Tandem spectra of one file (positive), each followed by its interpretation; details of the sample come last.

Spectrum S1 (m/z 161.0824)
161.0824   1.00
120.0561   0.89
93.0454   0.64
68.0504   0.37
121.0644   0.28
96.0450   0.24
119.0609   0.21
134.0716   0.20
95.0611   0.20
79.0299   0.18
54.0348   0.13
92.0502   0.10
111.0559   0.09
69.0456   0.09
Composition C8H9N4+; not identified further. (p = 1.00). Elutes at 1048 s.
Assigned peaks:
- 54.0348 = C3H4N+
- 68.0504 = C4H6N+ (C4H3N3 lost)
- 69.0456 = C3H5N2+ (C5H4N2 lost)
- 79.0299 = C4H3N2+ (C4H6N2 lost)
- 92.0502 = C6H6N+ (C2H3N3 lost)
- 93.0454 = C5H5N2+ (C3H4N2 lost)
- 95.0611 = C5H7N2+ (C3H2N2 lost)
- 119.0609 = C7H7N2+ (CH2N2 lost)
- 120.0561 = C6H6N3+ (C2H3N lost)
- 121.0644 = C6H7N3+•
- 134.0716 = C7H8N3+ (HCN lost)
- 161.0824 = C8H9N4+ (precursor)

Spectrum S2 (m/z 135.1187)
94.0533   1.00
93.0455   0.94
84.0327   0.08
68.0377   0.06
No confident match or formula. Elutes at 1048 s.

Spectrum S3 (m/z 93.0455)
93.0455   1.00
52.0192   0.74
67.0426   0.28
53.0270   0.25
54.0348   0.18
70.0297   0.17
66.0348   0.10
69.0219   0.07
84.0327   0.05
Composition C5H5N2+; not identified further. (p = 0.98). Elutes at 1039 s.
Assigned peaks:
- 52.0192 = C3H2N+ (C2H3N lost)
- 54.0348 = C3H4N+ (C2HN lost)
- 66.0348 = C4H4N+ (HCN lost)
- 93.0455 = C5H5N2+ (precursor)

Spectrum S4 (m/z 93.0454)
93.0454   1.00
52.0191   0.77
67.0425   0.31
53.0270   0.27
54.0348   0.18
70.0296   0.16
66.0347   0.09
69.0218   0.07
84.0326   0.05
Composition C5H5N2+; not identified further. (p = 0.98) Possibly an in-source product of S1. Elutes at 1050 s.
Assigned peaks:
- 52.0191 = C3H2N+ (C2H3N lost)
- 54.0348 = C3H4N+ (C2HN lost)
- 66.0347 = C4H4N+ (HCN lost)
- 93.0454 = C5H5N2+ (precursor)

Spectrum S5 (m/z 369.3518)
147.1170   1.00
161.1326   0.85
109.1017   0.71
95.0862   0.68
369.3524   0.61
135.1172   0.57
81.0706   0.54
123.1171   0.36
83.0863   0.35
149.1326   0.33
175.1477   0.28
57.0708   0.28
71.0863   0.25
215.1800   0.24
Composition C27H45+; not identified further. Likely class: Steroids and steroid derivatives. (p = 1.00). Elutes at 1050 s.
Assigned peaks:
- 57.0708 = C4H9+
- 71.0863 = C5H11+
- 81.0706 = C6H9+
- 83.0863 = C6H11+
- 95.0862 = C7H11+
- 109.1017 = C8H13+
- 123.1171 = C9H15+
- 135.1172 = C10H15+
- 147.1170 = C11H15+
- 149.1326 = C11H17+
- 161.1326 = C12H17+
- 175.1477 = C13H19+
- 215.1800 = C16H23+
- 369.3524 = C27H45+ (precursor)

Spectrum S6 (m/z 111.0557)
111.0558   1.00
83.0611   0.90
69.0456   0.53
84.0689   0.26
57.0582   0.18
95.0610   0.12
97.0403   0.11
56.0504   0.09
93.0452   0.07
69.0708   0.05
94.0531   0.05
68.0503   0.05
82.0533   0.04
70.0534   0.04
Composition C5H7N2O+; not identified further. (p = 1.00). Elutes at 1044 s.
Assigned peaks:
- 56.0504 = C3H6N+ (C2HNO lost)
- 68.0503 = C4H6N+ (HNCO lost)
- 69.0456 = C3H5N2+ (C2H2O lost)
- 83.0611 = C4H7N2+ (CO lost)
- 93.0452 = C5H5N2+ (H2O lost)
- 97.0403 = C4H5N2O+ (CH2 lost)
- 111.0558 = C5H7N2O+ (precursor)
Chance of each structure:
- 1-methylpyrimidin-1-ium-5-ol, C[n+]1cncc(O)c1 as [M]+: 0.08
- 4-methyl-1H-pyrazin-4-ium-2-one, C[n+]1ccnc([O-])c1 as [M]+: 0.05
- none of these: 0.87

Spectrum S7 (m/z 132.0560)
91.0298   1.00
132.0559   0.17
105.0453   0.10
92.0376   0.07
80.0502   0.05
Composition C7H6N3+; not identified further. (p = 1.00). Elutes at 1041 s.
Assigned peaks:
- 91.0298 = C5H3N2+ (C2H3N lost)
- 105.0453 = C6H5N2+ (HCN lost)
- 132.0559 = C7H6N3+ (precursor)

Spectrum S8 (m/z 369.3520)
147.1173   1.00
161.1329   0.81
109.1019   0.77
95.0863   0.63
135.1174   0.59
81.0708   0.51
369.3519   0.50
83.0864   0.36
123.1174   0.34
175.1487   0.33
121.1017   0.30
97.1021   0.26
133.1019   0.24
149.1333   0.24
Composition C27H45+; not identified further. Likely class: Steroids and steroid derivatives. (p = 1.00). Elutes at 1039 s.
Assigned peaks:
- 81.0708 = C6H9+
- 83.0864 = C6H11+
- 95.0863 = C7H11+
- 97.1021 = C7H13+
- 109.1019 = C8H13+
- 121.1017 = C9H13+
- 123.1174 = C9H15+
- 133.1019 = C10H13+
- 135.1174 = C10H15+
- 147.1173 = C11H15+
- 149.1333 = C11H17+
- 161.1329 = C12H17+
- 175.1487 = C13H19+
- 369.3519 = C27H45+ (precursor)

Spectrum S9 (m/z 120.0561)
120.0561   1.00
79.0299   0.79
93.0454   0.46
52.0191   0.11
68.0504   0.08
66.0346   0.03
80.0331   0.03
Composition C6H6N3+; not identified further. (p = 1.00). Elutes at 1044 s.
Assigned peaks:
- 52.0191 = C3H2N+ (C3H4N2 lost)
- 66.0346 = C4H4N+ (C2H2N2 lost)
- 79.0299 = C4H3N2+ (C2H3N lost)
- 93.0454 = C5H5N2+ (HCN lost)
- 120.0561 = C6H6N3+ (precursor)

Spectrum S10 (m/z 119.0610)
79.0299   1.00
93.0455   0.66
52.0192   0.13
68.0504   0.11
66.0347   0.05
Tentative composition C7H7N2+. (p = 0.81). Elutes at 1050 s.
Assigned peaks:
- 52.0192 = C3H2N+ (C4H5N lost)
- 66.0347 = C4H4N+ (C3H3N lost)
- 79.0299 = C4H3N2+ (C3H4 lost)
- 93.0455 = C5H5N2+ (C2H2 lost)

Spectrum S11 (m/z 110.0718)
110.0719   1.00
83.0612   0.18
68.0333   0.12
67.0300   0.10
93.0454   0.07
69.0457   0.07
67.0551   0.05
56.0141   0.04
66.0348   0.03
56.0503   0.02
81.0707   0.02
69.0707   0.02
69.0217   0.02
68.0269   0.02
Composition C5H8N3+; not identified further. (p = 1.00). Elutes at 1042 s.
Assigned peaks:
- 56.0503 = C3H6N+ (C2H2N2 lost)
- 66.0348 = C4H4N+ (CH4N2 lost)
- 67.0300 = C3H3N2+ (C2H5N lost)
- 69.0457 = C3H5N2+ (C2H3N lost)
- 83.0612 = C4H7N2+ (HCN lost)
- 93.0454 = C5H5N2+ (NH3 lost)
- 110.0719 = C5H8N3+ (precursor)

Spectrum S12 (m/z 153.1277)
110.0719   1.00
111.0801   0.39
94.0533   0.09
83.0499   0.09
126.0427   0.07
Composition C10H17O+; not identified further. (p = 1.00). Elutes at 1040 s.
Assigned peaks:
- 83.0499 = C5H7O+ (C5H10 lost)
- 111.0801 = C7H11O+ (C3H6 lost)

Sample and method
Source: Equus caballus
Study design: Plasma from Arabian horses with equine metabolic syndrome (obesity, hyperinsulinemia) and matched controls was profiled by untargeted LC-MS to find metabolic markers. Groups are control, EMS and EMS treated.
Material: blood plasma
Method: dd-MS2 acquisition
Health: equine metabolic syndrome (EMS treated group)
Dataset: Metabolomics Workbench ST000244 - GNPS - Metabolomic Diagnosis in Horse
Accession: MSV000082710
